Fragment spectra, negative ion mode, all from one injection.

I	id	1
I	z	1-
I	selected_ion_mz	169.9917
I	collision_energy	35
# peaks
156.8441 , 19
126.8810 , 18
126.0017 , 100 "C5H4NOS- (CO2 lost)"
117.1173 , 19
57.9753 , 37 "CNS- (C5H4O3 lost)"
56.9801 , 45 "C2HS- (C4H3NO3 lost)"
52.9794 , 15
Annotation: C6H4NO3S-; most likely C6H5NO3S as [M-H]-. No structure assigned. Estimated probability 0.96. RT 6.2 min.
Structure candidates for C6H5NO3S [M-H]-, most likely first: 2-acetyl-1,3-thiazole-4-carboxylic acid, CC(=O)c1nc(C(=O)O)cs1: 0.23; 5-acetyl-1,3-thiazole-2-carboxylic acid, CC(=O)c1cnc(C(=O)O)s1: 0.04; 2-acetyl-1,3-thiazole-5-carboxylic acid, CC(=O)c1ncc(C(=O)O)s1: 0.03; other: 0.70

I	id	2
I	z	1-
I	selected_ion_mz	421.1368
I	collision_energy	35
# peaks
375.1318 , 5
256.0917 , 7
255.0887 , 100 "C13H11N4O2- (C5H10O6 lost)"
239.9024 , 4
234.9074 , 3
212.0828 , 10 "C12H10N3O-"
195.9141 , 3
178.0882 , 3
166.2180 , 3
151.9228 , 4
115.9336 , 3
89.0785 , 3
61.9878 , 3
Annotation: The ion is C18H21N4O8-. Class: Pteridines and derivatives. Estimated probability 1.00. RT 7.2 min.

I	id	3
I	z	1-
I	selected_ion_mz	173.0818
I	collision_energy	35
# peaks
173.0816 , 32 "C8H13O4- (precursor)"
129.0918 , 8 "C7H13O2- (CO2 lost)"
126.0363 , 4
111.0812 , 100 "C7H11O- (CH2O3 lost)"
109.0653 , 7 "C7H9O- (CH2O2 + H2O lost)"
106.9117 , 3
104.9533 , 4
91.0325 , 3
83.0499 , 21 "C5H7O- (C3H6O3 lost)"
82.0850 , 3
57.0342 , 6 "C3H5O- (C5H8O3 lost)"
Annotation: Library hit: Suberic acid; C8H14O4; [M-H]-; O=C(O)CCCCCCC(=O)O. The spectrum does not separate it from Diethyl succinate (CCOC(=O)CCC(=O)OCC). Class: Lipids and lipid-like molecules / Fatty Acyls. RT 7.8 min.

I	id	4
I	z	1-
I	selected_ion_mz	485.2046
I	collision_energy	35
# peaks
485.2038 , 100 "C24H29N4O7- (precursor)"
441.1770 , 9 "C22H25N4O6- (C2H4O lost)"
349.1877 , 89 "C17H25N4O4- (C7H4O3 lost)"
331.1780 , 10 "C17H23N4O3- (C7H6O4 lost)"
330.2574 , 6
326.6521 , 6
305.1618 , 17 "C15H21N4O3- (C9H8O4 lost)"
305.1422 , 7
292.1298 , 14 "C14H18N3O4- (C10H11NO3 lost)"
266.1507 , 36 "C13H20N3O3-"
259.0691 , 6
227.0380 , 7
194.8257 , 7
192.0659 , 14 "C10H10NO3-"
174.0557 , 15 "C10H8NO2-"
146.1833 , 6
136.0157 , 6
129.9754 , 9
109.0292 , 7 "C6H5O2-"
100.0400 , 8 "C4H6NO2-"
96.0075 , 6
61.9880 , 8
Annotation: C24H29N4O7-; most likely C24H30N4O7 as [M-H]-. No structure assigned. Class: Benzene and substituted derivatives. Estimated probability 0.95. RT 8.1 min.
Structure candidates for C24H30N4O7 [M-H]-, most likely first: CC1OC(c2cccc(O)c2O)=NC1C(=O)NCCCNCCCNC(=O)c1cccc(O)c1O (in silico): 0.22; CC1OC(c2ccc(O)c(O)c2)=NC1C(=O)NCCCNCCCNC(=O)c1cccc(O)c1O: 0.05; other: 0.73

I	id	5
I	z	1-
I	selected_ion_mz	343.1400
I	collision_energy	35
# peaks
297.1342 , 100 "C15H21O6- (CH2O2 lost)"
216.1144 , 24 "C14H16O2-•"
163.9281 , 34
163.0612 , 56 "C6H11O5- (C10H12O3 lost)"
157.1503 , 25
136.9625 , 25
101.0241 , 44 "C4H5O3-"
73.0289 , 37 "C3H5O2-"
62.8897 , 23
61.9879 , 70
55.9562 , 21
Annotation: The ion is C16H23O8-. Estimated probability 0.95. RT 8.1 min.

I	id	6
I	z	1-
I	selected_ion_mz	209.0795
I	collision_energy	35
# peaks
209.0793 , 100 "C9H14NaO4- (precursor)"
181.0837 , 23 "C8H14NaO3- (CO lost)"
175.9409 , 21
159.8815 , 19
145.0078 , 38
141.0918 , 81 "C8H13O2- (CHNaO2 lost)"
136.8550 , 17
104.9954 , 82 "C4H2NaO2- (C5H12O2 lost)"
92.9952 , 42 "C3H2NaO2- (C6H12O2 lost)"
61.9879 , 50
57.0035 , 17
Annotation: The ion is C9H14NaO4-. Another ion of the same compound would help confirm this. Estimated probability 0.90. RT 8.4 min.

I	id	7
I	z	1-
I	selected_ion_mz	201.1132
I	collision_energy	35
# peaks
201.1129 , 71 "C10H17O4- (precursor)"
183.1025 , 31 "C10H15O3- (H2O lost)"
165.1053 , 10
139.1125 , 100 "C9H15O- (CH2O3 lost)"
125.8725 , 12
120.0228 , 10
116.9281 , 26
Annotation: C10H17O4-; most likely C10H18O4 as [M-H]-. No structure assigned. Class: Fatty Acyls. Estimated probability 0.98. RT 8.8 min.

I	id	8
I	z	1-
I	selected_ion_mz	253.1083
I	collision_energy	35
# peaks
221.0818 , 100 "C12H13O4- (CH4O lost)"
193.0868 , 15 "C11H13O3- (C2H4O2 lost)"
138.8902 , 6
116.9282 , 14
85.9927 , 6
60.9848 , 5
Annotation: The ion is C13H17O5-. Estimated probability 0.99. RT 9.0 min.

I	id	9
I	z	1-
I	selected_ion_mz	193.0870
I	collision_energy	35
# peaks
193.0868 , 100 "C11H13O3- (precursor)"
187.0007 , 1
180.9597 , 1
178.0633 , 7 "C10H10O3-•"
177.0558 , 4 "C10H9O3- (CH4 lost)"
130.9394 , 1
102.9332 , 4
86.9495 , 1
56.9807 , 1
Annotation: C11H13O3-; most likely C11H14O3 as [M-H]-. No structure assigned. Estimated probability 0.97. RT 9.2 min.

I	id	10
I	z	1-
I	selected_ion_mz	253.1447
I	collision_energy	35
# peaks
209.1545 , 100 "C13H21O2- (CO2 lost)"
116.9278 , 2
Annotation: C14H21O4-; most likely C14H22O4 as [M-H]-. No structure assigned. Estimated probability 0.92. RT 9.3 min.
Structure candidates for C14H22O4 [M-H]-, most likely first: C=C1C(=O)OC(CCCCCCCC)C1C(=O)O: 0.15; other: 0.85

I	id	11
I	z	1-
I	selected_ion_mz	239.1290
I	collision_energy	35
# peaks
209.7514 , 8
195.1388 , 100 "C12H19O2- (CO2 lost)"
154.0632 , 28 "C8H10O3-•"
139.0394 , 15 "C7H7O3- (C6H12O lost)"
102.9566 , 83
101.0604 , 10 "C5H9O2- (C8H10O2 lost)"
56.9087 , 9
Annotation: The ion is C13H19O4-. Estimated probability 0.96. RT 9.6 min.
Structure candidates for C13H20O4 [M-H]-, most likely first: CC(C)CC(=O)C1=C(O)C(CC(C)C)OC1=O: 0.10; other: 0.90

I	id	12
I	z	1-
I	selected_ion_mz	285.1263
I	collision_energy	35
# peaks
285.1272 , 5 "C14H22O4P- (precursor)"
78.9587 , 100 "O3P-"
Annotation: C14H22O4P-; most likely C14H23O4P as [M-H]-. No structure assigned. Class: Organic phosphoric acids and derivatives. Estimated probability 0.89. RT 9.7 min.
Structure candidates for C14H23O4P [M-H]-, most likely first: (4-octylphenyl) dihydrogen phosphate, CCCCCCCCc1ccc(OP(=O)(O)O)cc1: 0.07; (2,4-ditert-butylphenyl) dihydrogen phosphate, CC(C)(C)c1ccc(OP(=O)(O)O)c(C(C)(C)C)c1: 0.05; other: 0.88

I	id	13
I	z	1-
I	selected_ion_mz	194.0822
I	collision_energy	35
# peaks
194.0820 , 100 "C10H12NO3- (precursor)"
179.0585 , 7 "C9H9NO3-•"
178.0503 , 1 "C9H8NO3- (CH4 lost)"
164.0839 , 1
149.0604 , 2 "C9H9O2- (CH3NO lost)"
130.9921 , 1
104.9286 , 1
Annotation: C10H12NO3-; most likely C10H13NO3 as [M-H]-. No structure assigned. Estimated probability 1.00. RT 9.7 min.
Structure candidates for C10H13NO3 [M-H]-, most likely first: 2-tert-butyl-4-nitrophenol, CC(C)(C)c1cc([N+](=O)[O-])ccc1O: 0.15; other: 0.85

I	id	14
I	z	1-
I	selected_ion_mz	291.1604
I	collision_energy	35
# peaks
291.1601 , 79 "C17H23O4- (precursor)"
270.9815 , 7
263.1652 , 100 "C16H23O3- (CO lost)"
240.7724 , 4
237.2898 , 4
235.1703 , 10 "C15H23O2- (C2O2 lost)"
219.1753 , 24 "C15H23O- (C2O3 lost)"
205.1591 , 11 "C14H21O- (C3H2O3 lost)"
200.0388 , 5
195.2509 , 5
186.9988 , 21
166.9921 , 12
162.1046 , 11 "C11H14O-•"
160.0889 , 12 "C11H12O-•"
116.9952 , 13
92.9951 , 5
70.0227 , 4
65.9542 , 4
53.0808 , 4
Annotation: C17H23O4-; most likely C17H24O4 as [M-H]-. No structure assigned. Estimated probability 0.97. RT 9.8 min.
Structure candidates for C17H24O4 [M-H]-, most likely first: 3-(3,5-ditert-butyl-4-hydroxyphenyl)-2-oxopropanoic acid, CC(C)(C)c1cc(CC(=O)C(=O)O)cc(C(C)(C)C)c1O: 0.15; other: 0.85

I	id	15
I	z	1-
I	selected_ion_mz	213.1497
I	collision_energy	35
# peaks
187.9249 , 21
73.0932 , 21
61.9880 , 22
59.0136 , 100 "C2H3O2- (C10H18O lost)"
55.0344 , 21
Annotation: The ion is C12H21O3-. Estimated probability 0.97. RT 9.8 min.

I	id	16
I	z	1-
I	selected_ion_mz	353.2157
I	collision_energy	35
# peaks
353.2158 , 100 "C20H33O3S- (precursor)"
332.9785 , 6
266.9854 , 2
216.9885 , 2
184.0198 , 11 "C8H8O3S-•"
183.0118 , 25 "C8H7O3S- (C12H26 lost)"
163.1565 , 2
157.8407 , 2
148.9488 , 3
100.1295 , 2
88.8990 , 2
61.9880 , 2
59.9485 , 1
Annotation: C20H33O3S-; most likely C20H34O3S as [M-H]-. No structure assigned. Class: Benzene and substituted derivatives. Estimated probability 0.94. RT 9.9 min.
Structure candidates for C20H34O3S [M-H]-, most likely first: 4-tetradecan-2-ylbenzenesulfonic acid, CCCCCCCCCCCCC(C)c1ccc(S(=O)(=O)O)cc1: 0.18; 4-tetradecan-3-ylbenzenesulfonic acid, CCCCCCCCCCCC(CC)c1ccc(S(=O)(=O)O)cc1: 0.08; 4-tetradecan-6-ylbenzenesulfonic acid, CCCCCCCCC(CCCCC)c1ccc(S(=O)(=O)O)cc1: 0.08; 4-tetradecan-4-ylbenzenesulfonic acid, CCCCCCCCCCC(CCC)c1ccc(S(=O)(=O)O)cc1: 0.04; 4-tetradecylbenzenesulfonic acid, CCCCCCCCCCCCCCc1ccc(S(=O)(=O)O)cc1: 0.04; other: 0.58

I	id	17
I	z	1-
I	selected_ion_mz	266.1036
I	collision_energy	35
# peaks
266.1033 , 65 "C13H16NO5- (precursor)"
219.8452 , 6
205.1222 , 5
205.1100 , 5
204.1024 , 18 "C12H14NO2- (CH2O3 lost)"
194.0818 , 26 "C10H12NO3- (C3H4O2 lost)"
191.1073 , 11 "C12H15O2- (CHNO3 lost)"
182.0339 , 6
176.1203 , 22 "C12H16O-•"
175.1124 , 21 "C12H15O- (CHNO4 lost)"
129.9753 , 15
116.9505 , 5
100.9333 , 10
97.9311 , 7
96.9597 , 21
61.9881 , 100
59.0134 , 11 "C2H3O2-"
Annotation: Best ion formula, uncertain: C13H16NO5-. Estimated probability 0.81. RT 10.0 min.

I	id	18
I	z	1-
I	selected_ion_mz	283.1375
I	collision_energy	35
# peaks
283.1371 , 100 "C15H23O3S- (precursor)"
230.0954 , 1
215.1645 , 1
184.0196 , 12 "C8H8O3S-•"
183.0118 , 51 "C8H7O3S- (C7H16 lost)"
122.0740 , 1
110.9039 , 1
79.9570 , 2
Annotation: C15H23O3S-; most likely C15H24O3S as [M-H]-. No structure assigned. Class: Benzene and substituted derivatives. Estimated probability 0.99. RT 10.1 min.
Structure candidates for C15H24O3S [M-H]-, most likely first: 4-nonan-2-ylbenzenesulfonic acid, CCCCCCCC(C)c1ccc(S(=O)(=O)O)cc1: 0.10; 4-(4,6-dimethylheptan-2-yl)benzenesulfonic acid, CC(C)CC(C)CC(C)c1ccc(S(=O)(=O)O)cc1: 0.04; other: 0.86

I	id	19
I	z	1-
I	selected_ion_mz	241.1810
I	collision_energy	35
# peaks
241.1809 , 12 "C14H25O3- (precursor)"
221.8884 , 3
220.9839 , 5
154.9920 , 4
149.1606 , 4
137.0015 , 5
118.9716 , 3
116.9951 , 5
68.9788 , 3
61.9880 , 7
59.0135 , 100 "C2H3O2- (C12H22O lost)"
53.0140 , 3
Annotation: C14H25O3-; most likely C14H26O3 as [M-H]-. No structure assigned. Estimated probability 0.96. RT 10.2 min.

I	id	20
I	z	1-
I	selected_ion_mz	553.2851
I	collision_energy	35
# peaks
553.2847 , 27 "C24H50NaO8S2- (precursor)"
300.7219 , 2
266.1505 , 4
265.1478 , 100 "C12H25O4S-"
98.0928 , 2
96.9598 , 17 "HO4S-"
61.9879 , 2
Annotation: The ion is C24H50NaO8S2-. Another ion of the same compound would help confirm this. Estimated probability 0.97. RT 10.4 min.

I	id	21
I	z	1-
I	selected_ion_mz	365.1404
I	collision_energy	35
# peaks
298.1560 , 5
297.1527 , 100 "C16H25O3S- (CHNaO2 lost)"
183.0118 , 17 "C8H7O3S- (C9H19NaO2 lost)"
Annotation: C17H26NaO5S-; most likely C16H26O3S as [M-H+HCOONa]-. No structure assigned. Class: Benzene and substituted derivatives. Another ion of the same compound would help confirm this. Estimated probability 0.93. RT 10.4 min.

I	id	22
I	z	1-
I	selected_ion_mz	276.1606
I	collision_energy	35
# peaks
276.1603 , 100 "C16H22NO3- (precursor)"
250.2451 , 1
246.1627 , 1
233.1545 , 16 "C15H21O2- (HNCO lost)"
231.1383 , 2 "C15H19O2- (CH3NO lost)"
230.1537 , 1
229.1593 , 2
228.1514 , 1
220.1465 , 2 "C14H20O2-•"
202.8335 , 1
192.9892 , 6
145.0955 , 1
89.9779 , 1
79.9569 , 1
78.9048 , 1
76.9403 , 1
Annotation: The ion is C16H22NO3-. Class: Benzene and substituted derivatives. Estimated probability 1.00. RT 10.5 min.

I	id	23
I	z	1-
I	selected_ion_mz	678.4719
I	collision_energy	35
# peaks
678.4711 , 45 "C35H69NO9P- (precursor)"
627.4224 , 2
579.1094 , 2
547.2327 , 3
452.2785 , 27 "C21H43NO7P-"
362.2857 , 2
256.2365 , 4
255.2328 , 82 "C16H31O2-"
243.1963 , 100 "C14H27O3-"
241.2171 , 3
196.0375 , 7 "C5H11NO5P-"
194.7649 , 2
172.0261 , 2
149.9989 , 4
149.9921 , 3
149.9778 , 2
140.0114 , 5 "C2H7NO4P-"
96.0984 , 3
78.9585 , 4
61.9879 , 2
59.0136 , 42 "C2H3O2-"
Annotation: The ion is C35H69NO9P-. Class: Glycerophospholipids. Estimated probability 0.98. RT 10.6 min.

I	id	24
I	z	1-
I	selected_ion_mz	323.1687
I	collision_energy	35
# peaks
323.1684 , 100 "C18H27O3S- (precursor)"
307.9356 , 1
285.7440 , 1
259.2064 , 2 "C18H27O- (O2S lost)"
251.0738 , 1 "C13H15O3S- (C5H12 lost)"
237.0588 , 2 "C12H13O3S- (C6H14 lost)"
224.0509 , 1 "C11H12O3S-•"
223.0433 , 6 "C11H11O3S- (C7H16 lost)"
219.0044 , 1
216.9888 , 1
210.0351 , 2 "C10H10O3S-•"
209.0276 , 5 "C10H9O3S- (C8H18 lost)"
198.9985 , 2
195.0122 , 1 "C9H7O3S- (C9H20 lost)"
192.9891 , 1
184.0194 , 2 "C8H8O3S-•"
183.0118 , 11 "C8H7O3S- (C10H20 lost)"
178.9921 , 2
170.0039 , 1
82.9605 , 1
79.9570 , 1
73.9539 , 1
Annotation: The ion is C18H27O3S-. Class: Tetralins. Estimated probability 0.99. RT 10.7 min.

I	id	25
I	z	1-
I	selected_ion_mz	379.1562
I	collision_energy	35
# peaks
312.1718 , 6
311.1685 , 100 "C17H27O3S- (CHNaO2 lost)"
183.0119 , 18 "C8H7O3S- (C10H21NaO2 lost)"
Annotation: C18H28NaO5S-; most likely C17H28O3S as [M-H+HCOONa]-. No structure assigned. Class: Benzene and substituted derivatives. Another ion of the same compound would help confirm this. Estimated probability 0.93. RT 10.7 min.

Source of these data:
Sample origin: Vibrio cholerae
Instrument: Thermo Fusion Orbitrap
Strain: N16961 background
Material: bacterial cells
Method: rp neg
Sample: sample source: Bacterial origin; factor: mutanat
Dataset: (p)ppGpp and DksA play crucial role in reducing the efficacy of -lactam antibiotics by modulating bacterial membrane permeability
